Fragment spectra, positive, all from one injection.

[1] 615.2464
peak 315.1517 / 10 "C9H23N4O8+"
peak 317.1952 / 10
peak 341.1302 / 13
peak 491.2031 / 9
peak 509.2153 / 9
peak 521.2134 / 9
peak 537.2125 / 100 "C31H29N4O5+ (loss of C2H6O3)"
peak 538.2148 / 36
peak 547.1897 / 10
peak 565.2058 / 20
peak 566.2195 / 8
peak 597.2381 / 22
peak 598.2405 / 12 "C33H34N4O7+•"
peak 615.2480 / 32 "precursor"
Interpretation: The ion is C33H35N4O8+. Elutes at 1.7 min.
Candidates for C33H34N4O8 [M+H]+, with the chance of each: CCC1(O)c2cc3[nH]c4c(c5[nH]c(cc6nc(cc(n2)C1(C)O)C(C=O)=C6C)C(C)C5CCC(=O)OC)C(=O)OC(=O)c4c3C: 0.38; something else: 0.62

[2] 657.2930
peak 537.2836 / 3
peak 551.2557 / 3 "C34H35N2O5+"
peak 579.2600 / 12 "C34H35N4O5+ (loss of C2H6O3)"
peak 580.2639 / 5
peak 597.2701 / 3 "C34H37N4O6+ (loss of C2H4O2)"
peak 598.2782 / 7
peak 607.2552 / 15 "C35H35N4O6+ (loss of CH6O2)"
peak 608.2567 / 5
peak 625.2674 / 8 "C35H37N4O7+ (loss of CH4O)"
peak 626.2686 / 4
peak 639.2829 / 28 "C36H39N4O7+ (loss of H2O)"
peak 640.2855 / 13
peak 641.2885 / 3
peak 657.2925 / 100 "precursor"
Interpretation: C36H41N4O8+; most likely C36H40N4O8 as [M+H]+. No structure assigned. Elutes at 3.9 min.

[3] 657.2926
peak 537.2811 / 5
peak 563.2640 / 4
peak 579.2604 / 14 "C34H35N4O5+ (loss of C2H6O3)"
peak 580.2643 / 6
peak 597.2676 / 4
peak 598.2774 / 7 "C34H38N4O6+•"
peak 607.2545 / 14 "C35H35N4O6+ (loss of CH6O2)"
peak 608.2575 / 6
peak 625.2676 / 9 "C35H37N4O7+ (loss of CH4O)"
peak 626.2700 / 4
peak 639.2816 / 31 "C36H39N4O7+ (loss of H2O)"
peak 640.2850 / 14
peak 641.2871 / 4
peak 657.2917 / 100 "precursor"
Interpretation: The ion is C36H41N4O8+. Likely class: Tetrapyrroles and derivatives. Elutes at 3.9 min.

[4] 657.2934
peak 537.2835 / 4
peak 557.2166 / 3
peak 579.2603 / 13 "C34H35N4O5+ (loss of C2H6O3)"
peak 580.2633 / 6
peak 597.2678 / 4
peak 598.2772 / 8 "C34H38N4O6+•"
peak 607.2546 / 12 "C35H35N4O6+ (loss of CH6O2)"
peak 608.2562 / 6
peak 625.2666 / 9 "C35H37N4O7+ (loss of CH4O)"
peak 626.2709 / 3
peak 627.2759 / 3
peak 639.2816 / 28 "C36H39N4O7+ (loss of H2O)"
peak 640.2855 / 15
peak 657.2922 / 100 "precursor"
Interpretation: C36H41N4O8+; most likely C36H40N4O8 as [M+H]+. No structure assigned. Elutes at 3.9 min.

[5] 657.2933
peak 537.2842 / 5
peak 568.2657 / 8 "C30H38N3O8+ (loss of C6H3N)"
peak 569.2685 / 5
peak 579.2602 / 14 "C34H35N4O5+ (loss of C2H6O3)"
peak 580.2634 / 4
peak 597.2704 / 4 "C34H37N4O6+ (loss of C2H4O2)"
peak 598.2756 / 6
peak 607.2558 / 13 "C35H35N4O6+ (loss of CH6O2)"
peak 608.2571 / 6
peak 625.2657 / 9 "C35H37N4O7+ (loss of CH4O)"
peak 639.2813 / 31 "C36H39N4O7+ (loss of H2O)"
peak 640.2845 / 14
peak 655.2747 / 4
peak 657.2921 / 100 "precursor"
Interpretation: C36H41N4O8+; most likely C36H40N4O8 as [M+H]+. No structure assigned. Elutes at 4.0 min.

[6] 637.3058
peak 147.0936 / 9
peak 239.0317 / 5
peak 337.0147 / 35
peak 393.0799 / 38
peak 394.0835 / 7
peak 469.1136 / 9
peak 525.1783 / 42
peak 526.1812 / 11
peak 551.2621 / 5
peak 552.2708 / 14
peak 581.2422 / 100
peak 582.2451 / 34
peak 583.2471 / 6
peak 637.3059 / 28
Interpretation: Unassigned. Elutes at 4.9 min.

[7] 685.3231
peak 551.2632 / 4
peak 597.3069 / 5 "C35H41N4O5+ (loss of C3H4O3)"
peak 598.2789 / 9 "C36H40NO7+ (loss of C2H5N3O)"
peak 607.2911 / 53 "C36H39N4O5+ (loss of C2H6O3)"
peak 608.2957 / 24
peak 609.2964 / 5
peak 635.2849 / 13 "C37H39N4O6+ (loss of CH6O2)"
peak 636.2925 / 5 "C37H40N4O6+•"
peak 653.2950 / 8 "C37H41N4O7+ (loss of CH4O)"
peak 654.2990 / 4
peak 667.3130 / 50 "C38H43N4O7+ (loss of H2O)"
peak 668.3173 / 26
peak 669.3196 / 5
peak 685.3238 / 100 "precursor"
Interpretation: C38H45N4O8+; most likely C38H44N4O8 as [M+H]+. No structure assigned. Likely class: Tetrapyrroles and derivatives. Elutes at 4.9 min.

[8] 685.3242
peak 551.2655 / 4
peak 597.3066 / 4 "C35H41N4O5+ (loss of C3H4O3)"
peak 598.2794 / 7 "C36H40NO7+ (loss of C2H5N3O)"
peak 607.2916 / 50 "C36H39N4O5+ (loss of C2H6O3)"
peak 608.2946 / 23
peak 609.2971 / 5
peak 626.3078 / 4
peak 635.2855 / 15 "C37H39N4O6+ (loss of CH6O2)"
peak 636.2936 / 6 "C37H40N4O6+•"
peak 653.2975 / 7 "C37H41N4O7+ (loss of CH4O)"
peak 667.3134 / 52 "C38H43N4O7+ (loss of H2O)"
peak 668.3171 / 25
peak 669.3165 / 5
peak 685.3243 / 100 "precursor"
Interpretation: C38H45N4O8+; most likely C38H44N4O8 as [M+H]+. No structure assigned. Likely class: Tetrapyrroles and derivatives. Elutes at 4.9 min.

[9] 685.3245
peak 507.2351 / 4
peak 561.2507 / 5
peak 597.3054 / 8 "C35H41N4O5+ (loss of C3H4O3)"
peak 598.2813 / 7 "C36H40NO7+ (loss of C2H5N3O)"
peak 607.2917 / 90 "C36H39N4O5+ (loss of C2H6O3)"
peak 608.2947 / 37
peak 609.2983 / 9
peak 635.2868 / 19 "C37H39N4O6+ (loss of CH6O2)"
peak 636.2883 / 10
peak 653.2994 / 7 "C37H41N4O7+ (loss of CH4O)"
peak 667.3142 / 93 "C38H43N4O7+ (loss of H2O)"
peak 668.3173 / 45
peak 669.3212 / 10
peak 685.3236 / 100 "precursor"
Interpretation: C38H45N4O8+; most likely C38H44N4O8 as [M+H]+. No structure assigned. Elutes at 4.9 min.

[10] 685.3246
peak 551.2648 / 4
peak 597.3077 / 5 "C35H41N4O5+ (loss of C3H4O3)"
peak 607.2910 / 64 "C36H39N4O5+ (loss of C2H6O3)"
peak 608.2946 / 24
peak 609.2969 / 7
peak 635.2877 / 17 "C37H39N4O6+ (loss of CH6O2)"
peak 636.2890 / 7
peak 653.2999 / 8
peak 654.3004 / 4
peak 667.3124 / 64 "C38H43N4O7+ (loss of H2O)"
peak 668.3173 / 31
peak 669.3202 / 8
peak 683.3108 / 4
peak 685.3238 / 100 "precursor"
Interpretation: C38H45N4O8+; most likely C38H44N4O8 as [M+H]+. No structure assigned. Likely class: Tetrapyrroles and derivatives. Elutes at 5.0 min.

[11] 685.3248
peak 507.2371 / 4
peak 596.2983 / 6 "C32H42N3O8+ (loss of C6H3N)"
peak 597.3030 / 5
peak 607.2910 / 97 "C36H39N4O5+ (loss of C2H6O3)"
peak 608.2953 / 44
peak 609.2994 / 10
peak 635.2869 / 26 "C37H39N4O6+ (loss of CH6O2)"
peak 636.2891 / 11
peak 653.3012 / 8
peak 667.3135 / 100 "C38H43N4O7+ (loss of H2O)"
peak 668.3154 / 48
peak 669.3203 / 12
peak 683.3057 / 9
peak 685.3237 / 87 "precursor"
Interpretation: C38H45N4O8+; most likely C38H44N4O8 as [M+H]+. No structure assigned. Likely class: Tetrapyrroles and derivatives. Elutes at 5.0 min.

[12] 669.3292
peak 283.2524 / 2
peak 311.2818 / 1
peak 521.2193 / 1 "C31H29N4O4+"
peak 563.2662 / 1 "C34H35N4O4+"
peak 595.2899 / 2 "C35H39N4O5+ (loss of C3H6O2)"
peak 609.3072 / 15 "C36H41N4O5+ (loss of C2H4O2)"
peak 610.3113 / 6
peak 611.3118 / 1
peak 622.2817 / 2
peak 623.2852 / 3 "C36H39N4O6+ (loss of C2H6O)"
peak 637.3040 / 6 "C37H41N4O6+ (loss of CH4O)"
peak 638.3079 / 3
peak 641.2987 / 2 "C36H41N4O7+ (loss of C2H4)"
peak 669.3292 / 100 "precursor"
Interpretation: C38H45N4O7+; most likely C38H44N4O7 as [M+H]+. No structure assigned. Elutes at 5.3 min.

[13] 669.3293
peak 283.2510 / 3
peak 311.2821 / 3
peak 521.2161 / 1
peak 563.2650 / 1 "C34H35N4O4+"
peak 595.2937 / 2
peak 609.3072 / 16 "C36H41N4O5+ (loss of C2H4O2)"
peak 610.3086 / 7
peak 611.3168 / 1
peak 622.2794 / 2
peak 623.2842 / 3 "C36H39N4O6+ (loss of C2H6O)"
peak 637.3013 / 8 "C37H41N4O6+ (loss of CH4O)"
peak 638.3062 / 3
peak 641.2982 / 2 "C36H41N4O7+ (loss of C2H4)"
peak 669.3293 / 100 "precursor"
Interpretation: C38H45N4O7+; most likely C38H44N4O7 as [M+H]+. No structure assigned. Elutes at 5.3 min.

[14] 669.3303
peak 283.2510 / 15
peak 284.2540 / 3
peak 311.2826 / 12
peak 312.2880 / 3
peak 595.2909 / 3 "C35H39N4O5+ (loss of C3H6O2)"
peak 609.3076 / 37 "C36H41N4O5+ (loss of C2H4O2)"
peak 610.3117 / 17
peak 611.3096 / 3
peak 622.2783 / 3
peak 623.2789 / 4
peak 637.3011 / 4 "C37H41N4O6+ (loss of CH4O)"
peak 638.3103 / 2
peak 667.4522 / 3
peak 669.3295 / 100 "precursor"
Interpretation: C38H45N4O7+; most likely C38H44N4O7 as [M+H]+. No structure assigned. Elutes at 5.4 min.

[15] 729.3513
peak 595.2958 / 22
peak 596.2975 / 13
peak 628.3228 / 50
peak 629.3262 / 25
peak 641.3285 / 15
peak 642.3427 / 100 "C38H43F3N5O+ (loss of CHN3O2)"
peak 643.3425 / 39
peak 665.2950 / 48 "C37H36F3N8O+ (loss of C2H8O2)"
peak 666.3027 / 27
peak 683.3049 / 17 "C37H38F3N8O2+ (loss of C2H6O)"
peak 697.3177 / 13
peak 727.4636 / 13
peak 727.7192 / 11
peak 729.3509 / 94 "precursor"
Interpretation: Formula C39H43F3N8O3 ([M+H]+), rings plus double bonds: 21. No structure assigned. Elutes at 5.6 min.

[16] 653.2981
peak 479.2408 / 13 "C27H33N3O5+•"
peak 507.2722 / 7
peak 537.2499 / 5 "C32H33N4O4+"
peak 551.2623 / 11 "C30H37N3O7+•"
peak 561.2489 / 10 "C34H33N4O4+ (loss of C3H8O3)"
peak 562.2539 / 5
peak 565.2800 / 14 "C34H37N4O4+ (loss of C3H4O3)"
peak 566.2881 / 100
peak 567.2913 / 42
peak 568.2934 / 7
peak 593.2760 / 17 "C35H37N4O5+ (loss of C2H4O2)"
peak 594.2783 / 7
peak 621.2712 / 11 "C36H37N4O6+ (loss of CH4O)"
peak 653.2975 / 54 "precursor"
Interpretation: C37H41N4O7+; most likely C37H40N4O7 as [M+H]+. No structure assigned. Elutes at 5.6 min.
Candidates for C37H40N4O7 [M+H]+, with the chance of each: C=Cc1c(C)c2cc3nc(c4c5nc(cc6[nH]c(cc1[nH]2)c(C)c6CC)C(C)=C5C(=O)OC4(OC)C(=O)OC)C(CCC(=O)OC)C3C: 0.15; C=Cc1c(C)c2cc3nc(c(C(=O)C(=O)OC)c4nc(cc5[nH]c(cc1[nH]2)c(C)c5CC)C(C)=C4C(=O)OC)C(CCC(=O)OC)C3C (in silico): 0.05; something else: 0.80

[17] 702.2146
peak 223.0475 / 37 "C11H6F3N2+"
peak 225.0279 / 17
peak 281.0385 / 12
peak 284.9981 / 28
peak 299.0511 / 51
peak 300.0512 / 12
peak 341.0079 / 13
peak 355.0615 / 100
peak 356.0620 / 38
peak 357.0602 / 18 "C18H13O8+"
peak 359.0203 / 42
peak 360.0214 / 14
peak 371.0936 / 22
peak 429.0832 / 23
Interpretation: Ion C30H35F3N3O13+; neutral C30H34F3N3O13, RDBE 14; structure open. Elutes at 6.2 min.

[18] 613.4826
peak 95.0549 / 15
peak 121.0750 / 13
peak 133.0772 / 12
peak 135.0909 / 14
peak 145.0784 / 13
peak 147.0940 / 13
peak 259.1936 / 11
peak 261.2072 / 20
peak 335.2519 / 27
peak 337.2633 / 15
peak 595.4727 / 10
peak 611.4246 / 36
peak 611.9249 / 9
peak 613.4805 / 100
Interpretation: Not annotated. Elutes at 6.3 min.

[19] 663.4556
peak 383.1348 / 11
peak 439.1977 / 27
peak 440.2035 / 12
peak 495.2633 / 100
peak 496.2674 / 31
peak 497.2689 / 4
peak 551.3273 / 55 "C34H48O4P+"
peak 552.3310 / 18
peak 607.3896 / 38 "C38H56O4P+ (loss of C4H8)"
peak 608.3961 / 13
peak 660.5150 / 8
peak 661.5043 / 5
peak 661.5363 / 6
peak 663.4589 / 10 "precursor"
Interpretation: C42H63O4P, seen as [M+H]+. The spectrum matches Tris(2,4-di-tert-butylphenyl)phosphate, CC(C)(C)c1ccc(OP(=O)(Oc2ccc(C(C)(C)C)cc2C(C)(C)C)Oc2ccc(C(C)(C)C)cc2C(C)(C)C)c(C(C)(C)C)c1 (MSI level 2). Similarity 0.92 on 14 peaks. Elutes at 8.0 min.

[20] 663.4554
peak 383.1372 / 8
peak 439.1981 / 32
peak 440.2016 / 7
peak 495.2637 / 100
peak 496.2665 / 34
peak 497.2682 / 7
peak 551.3272 / 63 "C34H48O4P+"
peak 552.3315 / 25
peak 553.3364 / 4
peak 607.3920 / 33 "C38H56O4P+ (loss of C4H8)"
peak 608.3938 / 16
peak 663.4559 / 12 "precursor"
Interpretation: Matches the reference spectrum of Tris(2,4-di-tert-butylphenyl)phosphate. Formula C42H63O4P, ion [M+H]+, structure CC(C)(C)c1ccc(OP(=O)(Oc2ccc(C(C)(C)C)cc2C(C)(C)C)Oc2ccc(C(C)(C)C)cc2C(C)(C)C)c(C(C)(C)C)c1. Elutes at 8.0 min.

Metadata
Organism or sample type: Lyngbya semiplena
Acquired on: impact HD
Material: cyanobacterial biomass
Extract: dichloromethane-methanol (2:1)
Setting: Panama
Project: Moorena bouillonii extracts
Accession: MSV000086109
